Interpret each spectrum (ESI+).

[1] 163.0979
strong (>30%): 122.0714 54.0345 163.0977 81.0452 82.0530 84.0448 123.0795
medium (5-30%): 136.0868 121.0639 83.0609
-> Composition C8H11N4+; not identified further. (p = 1.00). tR 4.3 min.

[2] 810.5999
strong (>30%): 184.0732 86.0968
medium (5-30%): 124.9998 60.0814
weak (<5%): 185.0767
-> Ion C46H85NO8P+, likely [M+H]+ of C46H84NO8P; structure open. (p = 0.94). tR 4.3 min.

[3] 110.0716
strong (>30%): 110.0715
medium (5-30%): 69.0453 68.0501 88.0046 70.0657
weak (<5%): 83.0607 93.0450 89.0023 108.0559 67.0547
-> Fragments: 83.0607 C4H7N2+, 70.0657 C4H8N+, 69.0453 C3H5N2+, 68.0501 C4H6N+. Composition C5H8N3+; not identified further. (p = 1.00). tR 4.3 min.

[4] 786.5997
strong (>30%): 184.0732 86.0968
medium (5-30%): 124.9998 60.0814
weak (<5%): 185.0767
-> Level 3: PC 36:2 | C44H84NO8P | [M+H]+. tR 4.3 min.

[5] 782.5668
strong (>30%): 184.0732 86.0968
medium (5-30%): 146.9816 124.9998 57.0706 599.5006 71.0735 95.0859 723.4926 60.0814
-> Composition C42H82NNaO8P+; not identified further. Class: Glycerophospholipids. (p = 0.95). tR 4.3 min.

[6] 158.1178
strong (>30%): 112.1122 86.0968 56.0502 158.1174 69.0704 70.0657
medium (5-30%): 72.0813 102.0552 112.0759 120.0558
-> Assigned ions: 112.1122 C7H14N+, 86.0968 C5H12N+, 56.0502 C3H6N+. Ion C8H16NO2+, likely [M+H]+ of C8H15NO2; structure open. (p = 0.85). tR 4.3 min.
Structure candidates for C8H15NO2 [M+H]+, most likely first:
- 2-(ethenylamino)-4-methylpentanoic acid, C=CNC(CC(C)C)C(=O)O, p=0.13
- 2-methyl-4-(2-methylpropyl)-1,3-oxazolidin-5-one, CC(C)CC1NC(C)OC1=O, p=0.04
- not listed, p=0.83

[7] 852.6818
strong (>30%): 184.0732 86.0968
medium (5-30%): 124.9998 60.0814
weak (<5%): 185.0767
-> Main product ions: 184.0732 C5H15NO4P+, 124.9998 C2H6O4P+, 86.0968 C5H12N+. Lipid: PC O-42:4 (C50H94NO7P, [M+H]+). tR 4.3 min.

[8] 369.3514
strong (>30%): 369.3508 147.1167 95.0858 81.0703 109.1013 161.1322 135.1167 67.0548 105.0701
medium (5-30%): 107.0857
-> Assigned ions: 161.1322 C12H17+, 147.1167 C11H15+, 135.1167 C10H15+, 109.1013 C8H13+, 95.0858 C7H11+, 81.0703 C6H9+. Composition C27H45+; not identified further. (p = 1.00). tR 4.3 min.

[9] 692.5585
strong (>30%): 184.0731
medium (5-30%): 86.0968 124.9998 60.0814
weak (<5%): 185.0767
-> Main product ions: 184.0731 C5H15NO4P+, 86.0968 C5H12N+. [M+H]+ of PC O-30:0, C38H78NO7P (rule-based lipid annotation). Only the total of carbons and double bonds is known. tR 4.4 min.

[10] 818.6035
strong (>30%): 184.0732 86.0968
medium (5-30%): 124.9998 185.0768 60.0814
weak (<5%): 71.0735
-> Ion C48H85NO7P+, likely [M+H]+ of C48H84NO7P; structure open. (p = 0.91). tR 4.4 min.

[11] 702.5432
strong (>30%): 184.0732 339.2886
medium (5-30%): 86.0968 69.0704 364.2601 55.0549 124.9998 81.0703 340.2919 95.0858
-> Composition C39H77NO7P+; not identified further. (p = 0.97). tR 4.4 min.

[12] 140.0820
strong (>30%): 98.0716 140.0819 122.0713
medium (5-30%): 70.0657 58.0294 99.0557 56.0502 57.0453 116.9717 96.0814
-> Ion C6H10N3O+, likely [M+H]+ of C6H9N3O; structure open. (p = 0.84). tR 4.4 min.

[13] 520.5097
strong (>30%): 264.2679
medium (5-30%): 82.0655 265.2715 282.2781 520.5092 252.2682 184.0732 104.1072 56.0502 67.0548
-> Main product ions: 264.2679 C18H34N+, 252.2682 C17H34N+, 82.0655 C5H8N+, 56.0502 C3H6N+. Fragments are those of a ceramide. Mass fits Cer 18:1;O2/16:0, C34H67NO3, as [M+H-H2O]+. tR 4.4 min.

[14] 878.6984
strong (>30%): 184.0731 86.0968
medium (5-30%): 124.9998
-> Main product ions: 184.0731 C5H15NO4P+, 86.0968 C5H12N+. [M+H]+ of PC O-44:5, C52H96NO7P (rule-based lipid annotation). tR 4.4 min.

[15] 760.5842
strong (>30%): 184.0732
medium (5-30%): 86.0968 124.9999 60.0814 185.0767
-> phosphatidylcholine; PC 34:1; C42H82NO8P; [M+H]+. tR 4.4 min.

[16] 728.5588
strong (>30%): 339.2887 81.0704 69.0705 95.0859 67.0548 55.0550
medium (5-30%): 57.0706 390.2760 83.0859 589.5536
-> Ion C41H79NO7P+, likely [M+H]+ of C41H78NO7P; structure open. Class: Glycerophospholipids. (p = 0.91). tR 4.4 min.

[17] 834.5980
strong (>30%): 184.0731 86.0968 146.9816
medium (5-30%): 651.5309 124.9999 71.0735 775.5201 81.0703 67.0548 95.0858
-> Assigned ions: 184.0731 C5H15NO4P+, 86.0968 C5H12N+. Lipid PC 40:6 (C48H84NO8P, [M+H]+); chains and positions are not fixed. (p = 0.94). tR 4.4 min.

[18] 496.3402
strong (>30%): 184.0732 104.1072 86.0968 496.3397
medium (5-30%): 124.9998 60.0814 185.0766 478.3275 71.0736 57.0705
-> Fragments are those of a lysophosphatidylcholine. Mass fits LPC 16:0, C24H50NO7P, as [M+H]+. The spectrum gives chain length, not branching or attachment site. tR 4.5 min.

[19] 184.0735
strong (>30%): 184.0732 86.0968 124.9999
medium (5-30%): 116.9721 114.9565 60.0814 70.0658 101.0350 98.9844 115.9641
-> Composition C5H15NO4P+; not identified further. Possibly formed in the source. (p = 1.00). tR 4.5 min.

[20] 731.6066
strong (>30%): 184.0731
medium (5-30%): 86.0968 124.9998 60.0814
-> Assigned ions: 184.0731 C5H15NO4P+, 124.9998 C2H6O4P+, 86.0968 C5H12N+. SM 36:1;O2, C41H83N2O6P, [M+H]+; sphingomyelin by its class-specific fragments. Only the total of carbons and double bonds is known. tR 4.5 min.

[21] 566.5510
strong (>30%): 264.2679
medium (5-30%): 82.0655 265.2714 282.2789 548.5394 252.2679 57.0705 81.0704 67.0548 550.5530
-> Head-group and chain ions give ceramide: Cer 18:1;O2/18:0, C36H71NO3, [M+H]+. tR 4.5 min.

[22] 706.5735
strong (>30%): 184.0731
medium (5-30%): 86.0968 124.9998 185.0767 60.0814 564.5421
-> Level 3: PC O-31:0 | C39H80NO7P | [M+H]+. tR 4.5 min.

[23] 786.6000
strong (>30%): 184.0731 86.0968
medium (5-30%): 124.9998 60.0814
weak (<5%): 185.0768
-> Fragments: 184.0731 C5H15NO4P+, 124.9998 C2H6O4P+, 86.0968 C5H12N+. Fragments are those of a phosphatidylcholine. Mass fits PC 36:2, C44H84NO8P, as [M+H]+. Sum composition; the individual chains are not resolved. tR 4.5 min.

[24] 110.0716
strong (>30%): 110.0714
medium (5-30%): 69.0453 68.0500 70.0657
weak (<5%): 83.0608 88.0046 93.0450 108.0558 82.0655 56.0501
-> Fragments: 69.0453 C3H5N2+, 68.0500 C4H6N+. Composition C5H8N3+; not identified further. (p = 1.00). tR 4.5 min.

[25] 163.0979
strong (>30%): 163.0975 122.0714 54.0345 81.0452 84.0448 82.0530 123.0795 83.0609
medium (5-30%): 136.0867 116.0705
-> Composition C8H11N4+; not identified further. (p = 1.00). tR 4.5 min.

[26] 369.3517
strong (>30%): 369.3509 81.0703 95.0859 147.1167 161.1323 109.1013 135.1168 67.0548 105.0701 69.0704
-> Level 4: C27H45+. tR 4.5 min.

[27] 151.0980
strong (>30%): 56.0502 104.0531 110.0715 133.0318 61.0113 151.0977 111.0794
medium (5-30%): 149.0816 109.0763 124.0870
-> Composition C7H11N4+; not identified further. (p = 0.92). tR 4.5 min.

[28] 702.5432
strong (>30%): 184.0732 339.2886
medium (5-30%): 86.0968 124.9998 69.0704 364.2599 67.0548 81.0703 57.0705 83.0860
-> Peaks explained: 339.2886 C21H39O3+, 184.0732 C5H15NO4P+, 86.0968 C5H12N+. Composition C39H77NO7P+; not identified further. (p = 0.97). tR 4.5 min.

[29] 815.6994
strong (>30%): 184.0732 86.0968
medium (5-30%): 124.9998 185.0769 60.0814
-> [M+H]+ of SM 42:1;O2, C47H95N2O6P (rule-based lipid annotation). Only the total of carbons and double bonds is known. tR 4.6 min.

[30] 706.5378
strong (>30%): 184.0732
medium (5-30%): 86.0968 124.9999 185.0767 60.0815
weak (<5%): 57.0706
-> phosphatidylcholine; PC 30:0; C38H76NO8P; [M+H]+. tR 4.6 min.

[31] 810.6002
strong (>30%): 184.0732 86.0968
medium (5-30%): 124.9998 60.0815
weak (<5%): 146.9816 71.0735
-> Ion C46H85NO8P+, likely [M+H]+ of C46H84NO8P; structure open. Class: Glycerophospholipids. (p = 0.94). tR 4.6 min.

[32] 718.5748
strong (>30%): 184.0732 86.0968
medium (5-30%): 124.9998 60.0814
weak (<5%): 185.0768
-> [M+H]+ of PC O-32:1, C40H80NO7P (rule-based lipid annotation). Only the total of carbons and double bonds is known. tR 4.6 min.

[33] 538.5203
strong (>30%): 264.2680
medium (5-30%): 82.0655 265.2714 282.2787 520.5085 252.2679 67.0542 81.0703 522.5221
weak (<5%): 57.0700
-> Assigned ions: 520.5085 C34H66NO2+, 282.2787 C18H36NO+, 264.2680 C18H34N+, 252.2679 C17H34N+, 82.0655 C5H8N+, 67.0542 C5H7+. Level 3: Cer 18:1;O2/16:0 | C34H67NO3 | [M+H]+. tR 4.6 min.

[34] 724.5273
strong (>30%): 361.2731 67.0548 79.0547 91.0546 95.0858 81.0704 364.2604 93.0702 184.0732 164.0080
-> Composition C41H75NO7P+; not identified further. Class: Glycerophospholipids. (p = 1.00). tR 4.6 min.

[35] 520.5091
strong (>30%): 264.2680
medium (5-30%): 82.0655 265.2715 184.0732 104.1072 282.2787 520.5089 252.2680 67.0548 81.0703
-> Level 3: Cer 18:1;O2/16:0 | C34H67NO3 | [M+H-H2O]+. Double-bond positions are not determined. tR 4.6 min.

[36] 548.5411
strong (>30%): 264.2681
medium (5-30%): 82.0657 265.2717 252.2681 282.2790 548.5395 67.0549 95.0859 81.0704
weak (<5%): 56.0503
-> Cer 18:1;O2/18:0, C36H71NO3, [M+H-H2O]+; ceramide by its class-specific fragments. tR 4.6 min.

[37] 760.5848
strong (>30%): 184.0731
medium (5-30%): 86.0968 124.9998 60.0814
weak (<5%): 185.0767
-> Fragments are those of a phosphatidylcholine. Mass fits PC 34:1, C42H82NO8P, as [M+H]+. Only the total of carbons and double bonds is known. tR 4.6 min.

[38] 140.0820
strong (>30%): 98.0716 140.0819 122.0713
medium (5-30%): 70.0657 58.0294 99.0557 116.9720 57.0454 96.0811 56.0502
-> Ion C6H10N3O+, likely [M+H]+ of C6H9N3O; structure open. (p = 0.85). tR 4.6 min.

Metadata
Organism or sample type: Mus musculus
Acquired on: Q Exactive Plus
Study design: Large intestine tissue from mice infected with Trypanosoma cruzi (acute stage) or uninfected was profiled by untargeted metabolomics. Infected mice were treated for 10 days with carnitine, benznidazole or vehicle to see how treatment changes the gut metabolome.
Run details: time: 10 days of treatment; intestine segment position: C; treatment: carnitine; health: acute Chagas disease (T. cruzi infected); material: large intestine tissue
Dataset: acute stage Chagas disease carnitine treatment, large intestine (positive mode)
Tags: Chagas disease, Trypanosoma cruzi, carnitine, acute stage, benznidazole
